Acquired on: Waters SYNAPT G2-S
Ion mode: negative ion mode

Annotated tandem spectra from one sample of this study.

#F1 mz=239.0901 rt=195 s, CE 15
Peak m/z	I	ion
193.0852	999	C9H14NaO3- loss of CH2O2
239.0903	228	C10H16NaO5- (precursor)
194.0882	209
191.0697	198	C9H12NaO3- loss of CH4O2
171.1025	162	C9H15O3- loss of CHNaO2
147.0771	141
144.0413	115
192.0724	108
149.0803	60
209.0828	54
149.9073	45
156.0372	45
153.0911	37
221.0802	36
149.0936	36
81.0349	33
199.1366	33
163.0731	30
174.0816	27
121.0673	26
125.1007	26
132.9064	26
-> Composition C10H16NaO5-; not identified further. This ion alone may not settle the call. Estimated probability 0.97.

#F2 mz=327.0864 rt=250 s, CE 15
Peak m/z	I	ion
239.1073	999	C16H15O2- loss of C2O4
237.0914	671	C16H13O2- loss of C2H2O4
222.0691	275
223.0770	144	C15H11O2-
265.0873	124	C17H13O3- loss of CH2O3
240.1117	115
130.0423	108
233.8746	87
145.0649	80	C10H9O-
327.0912	76	C18H15O6- (precursor)
126.0931	76
209.0967	67	C15H13O-
266.0897	64
284.1024	64
283.0982	63	C17H15O4- loss of CO2
132.0603	61
238.0933	54
235.0771	52	C16H11O2- loss of C2H4O4
197.0977	51	C14H13O-
109.0671	50	C7H9O-
193.0654	47	C14H9O-
195.0796	47
-> Ion C18H15O6-, likely [M-H]- of C18H16O6; structure open. Estimated probability 0.93.
Structure candidates for C18H16O6 [M-H]-, most likely first: 2,4-bis(4-hydroxyphenyl)cyclobutane-1,3-dicarboxylic acid, O=C(O)C1C(c2ccc(O)cc2)C(C(=O)O)C1c1ccc(O)cc1: 15%; 2,4-bis(3-hydroxyphenyl)cyclobutane-1,3-dicarboxylic acid, O=C(O)C1C(c2cccc(O)c2)C(C(=O)O)C1c1cccc(O)c1: 11%; something else: 74%

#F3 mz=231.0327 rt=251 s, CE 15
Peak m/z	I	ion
151.0770	999	C9H11O2- loss of SO3
149.0621	58	C9H9O2- loss of H2O3S
169.0888	44
231.0327	40	C9H11O5S- (precursor)
98.9544	31
108.0433	31
188.1343	27
79.9550	26
203.0740	24
124.0127	23
-> Ion C9H11O5S-, likely [M-H]- of C9H12O5S; structure open. Likely class: Organic sulfuric acids and derivatives. Estimated probability 0.99.

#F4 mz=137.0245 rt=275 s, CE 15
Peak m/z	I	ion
93.0346	999	C6H5O- loss of CO2
94.0379	103
137.0247	59	C7H5O3- (precursor)
65.0397	45	C5H5- loss of C2O3
-> Ion C7H5O3-, likely [M-H]- of C7H6O3; structure open. Estimated probability 0.99.
Structure candidates for C7H6O3 [M-H]-, most likely first: Salicylic acid, O=C(O)c1ccccc1O: 43%; 4-oxocyclohexa-2,5-diene-1-carboxylic acid, O=C1C=CC(C(=O)O)C=C1: 12%; O=C(O)C1=CC(=CO)C=C1: 8%; 3-hydroxybenzoic acid, O=C(O)c1cccc(O)c1: 7%; something else: 30%

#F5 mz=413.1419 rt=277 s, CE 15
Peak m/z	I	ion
345.1548	999
346.1574	231
113.0240	59	C5H5O3-
85.0295	39
367.1367	33
347.1548	21
-> Composition C17H26NaO10-; not identified further. This ion alone may not settle the call. Estimated probability 0.97.

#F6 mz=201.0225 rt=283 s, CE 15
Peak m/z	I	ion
121.0660	999	C8H9O- loss of SO3
122.0682	287
201.0218	245	C8H9O4S- (precursor)
106.0427	231
99.0813	114
157.0614	79
137.9438	76
-> Ion C8H9O4S-, likely [M-H]- of C8H10O4S; structure open. Likely class: Organic sulfuric acids and derivatives. Estimated probability 0.96.
Structure candidates for C8H10O4S [M-H]-, most likely first: 3-ethylphenyl sulfate, CCc1cccc(OS(=O)(=O)O)c1: 15%; 4-ethylphenyl hydrogen sulfate, CCc1ccc(OS(=O)(=O)O)cc1: 10%; something else: 75%

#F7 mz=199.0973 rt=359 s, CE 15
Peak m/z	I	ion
99.0085	999	C4H3O3-
100.0143	194
95.0135	168	C5H3O2-
71.0143	165	C3H3O2-
167.9306	105
197.0599	105
-> Ion C10H15O4-, likely [M-H]- of C10H16O4; structure open. Estimated probability 0.94.
Structure candidates for C10H16O4 [M-H]-, most likely first: 4-hex-5-enoxy-4-oxobutanoic acid, C=CCCCCOC(=O)CCC(=O)O (in silico): 10%; 4-cyclohexyloxy-4-oxobutanoic acid, O=C(O)CCC(=O)OC1CCCCC1: 4%; something else: 86%

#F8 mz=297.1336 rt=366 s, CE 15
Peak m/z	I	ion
165.0921	999	C10H13O2-
297.1335	847	C15H21O6- (precursor)
135.0451	767	C8H7O2-
191.0711	453	C11H11O3-
176.0462	325
150.0685	312
235.1335	302	C14H19O3- loss of CH2O3
161.0606	242	C10H9O2-
217.1226	232	C14H17O2- loss of CH4O4
236.1386	231
166.0943	211
202.1017	146
101.0852	145
133.0286	121	C8H5O2-
151.0672	114
253.1395	112
284.0528	88
143.0482	86
90.0886	77
155.8759	75
87.0440	73	C4H7O2-
64.0765	71
-> Ion C15H21O6-, likely [M-H]- of C15H22O6; structure open. Estimated probability 0.94.

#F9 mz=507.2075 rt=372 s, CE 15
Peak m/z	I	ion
507.2076	999	C22H35O13- (precursor)
351.0581	535	C12H15O12-
193.0340	273	C6H9O7-
113.0240	235	C5H5O3-
464.3058	121
175.0238	115	C6H7O6-
333.2082	114	C20H29O4-
352.0573	85
445.2035	68
235.0460	61	C8H11O8-
85.0292	58	C4H5O2-
115.0050	56	C4H3O4-
243.1019	48	C15H15O3-
186.9344	41
157.0150	40	C6H5O5-
465.3037	36
317.8263	35
334.2027	34
380.0229	34
417.0662	34
72.9937	33	C2HO3-
218.2532	33
-> Ion C22H35O13-, likely [M-H]- of C22H36O13; structure open. Estimated probability 0.91.

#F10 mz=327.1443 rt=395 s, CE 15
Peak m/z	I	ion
327.1445	999	C16H23O7- (precursor)
151.1127	396	C10H15O-
83.0505	318	C5H7O-
85.0293	290	C4H5O2-
113.0256	225	C5H5O3-
209.1172	218	C12H17O3-
75.0085	156	C2H3O3-
87.0089	104	C3H3O3-
95.0130	103	C5H3O2-
311.1496	101
269.1381	75	C14H21O5- loss of C2H2O2
129.0201	72	C5H5O4-
71.0148	58	C3H3O2-
116.0117	56
309.1372	56	C16H21O6- loss of H2O
191.1069	54	C12H15O2-
112.0172	52
157.0136	46	C6H5O5-
83.0137	43	C4H3O2-
155.1058	42
205.1203	41
145.0589	37
-> Ion C16H23O7-, likely [M-H]- of C16H24O7; structure open. Estimated probability 0.87.

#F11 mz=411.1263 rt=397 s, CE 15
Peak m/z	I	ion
167.1087	999	C10H15O2-
113.0244	819	C5H5O3-
85.0295	691	C4H5O2-
262.1129	652
99.0092	325	C4H3O3-
157.0136	308	C6H5O5-
369.1336	308
343.1424	300	C16H23O8- loss of CHNaO2
235.1310	250	C12H20NaO3-
168.1127	247
175.0241	219
351.1833	214
237.1493	208
117.0192	205	C4H5O4-
193.0322	203	C4H10NaO7-
395.2055	194
353.1942	192
68.9981	183	C3HO2-
239.1622	172
75.0102	167	C2H3O3-
369.1729	164
393.1925	164
-> Ion C17H24NaO10-, likely [M-H+HCOONa]- of C16H24O8; structure open. This ion alone may not settle the call. Estimated probability 0.92.

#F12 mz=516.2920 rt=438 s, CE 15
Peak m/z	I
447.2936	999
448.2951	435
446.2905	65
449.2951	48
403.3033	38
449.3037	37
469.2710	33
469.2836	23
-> No confident match or formula.

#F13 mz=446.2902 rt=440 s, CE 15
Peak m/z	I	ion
446.2901	999	C26H40NO5- (precursor)
402.3001	29	C25H40NO3- loss of CO2
74.0249	19	C2H4NO2-
403.3035	8
-> Ion C26H40NO5-, likely [M-H]- of C26H41NO5; structure open. Likely class: Steroids and steroid derivatives. Estimated probability 0.96.
Structure candidates for C26H41NO5 [M-H]-, most likely first: 7-oxo-glycolithocholate, CC(CCC(=O)NCC(=O)O)C1CCC2C3C(=O)CC4CC(O)CCC4(C)C3CCC12C: 8%; CC(CCC(=O)NCC(=O)O)C1CCC2C3CCC4CC(=O)CCC4(C)C3CC(O)C12C (in silico): 3%; something else: 89%

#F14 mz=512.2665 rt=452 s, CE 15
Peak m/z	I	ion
432.3102	999	C26H42NO4- loss of SO3
512.2666	778	C26H42NO7S- (precursor)
433.3132	394
388.3203	77	C25H42NO2-
434.3177	61
74.0247	37
96.9593	26
-> Composition C26H42NO7S-; not identified further. Likely class: Steroids and steroid derivatives. Estimated probability 1.00.

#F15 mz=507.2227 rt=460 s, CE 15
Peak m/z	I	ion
287.2018	999	C19H27O2-
507.2229	414	C26H35O10- (precursor)
288.2047	210
331.1909	140	C20H27O4-
463.2321	67	C25H35O8- loss of CO2
332.1939	45
464.2374	27
289.2091	26
113.0243	21
-> Ion C26H35O10-, likely [M-H]- of C26H36O10; structure open. Estimated probability 0.93.

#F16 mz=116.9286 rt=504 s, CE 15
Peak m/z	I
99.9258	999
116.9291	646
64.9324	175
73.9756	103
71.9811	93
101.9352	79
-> Not annotated.

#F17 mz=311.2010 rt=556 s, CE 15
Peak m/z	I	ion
205.1593	999	C14H21O-
311.2012	450	C21H27O2- (precursor)
93.0344	288	C6H5O-
206.1625	183
183.0139	43
100.9339	31
189.1276	23
94.0383	21
-> Ion C21H27O2-, likely [M-H]- of C21H28O2; structure open. Likely class: Benzene and substituted derivatives. Estimated probability 0.98.
Structure candidates for C21H28O2 [M-H]-, most likely first: CC(C)(C)c1cc(Cc2ccccc2O)c(O)c(C(C)(C)C)c1 (in silico): 14%; 2,6-ditert-butyl-4-[(2-hydroxyphenyl)methyl]phenol, CC(C)(C)c1cc(Cc2ccccc2O)cc(C(C)(C)C)c1O: 9%; something else: 77%
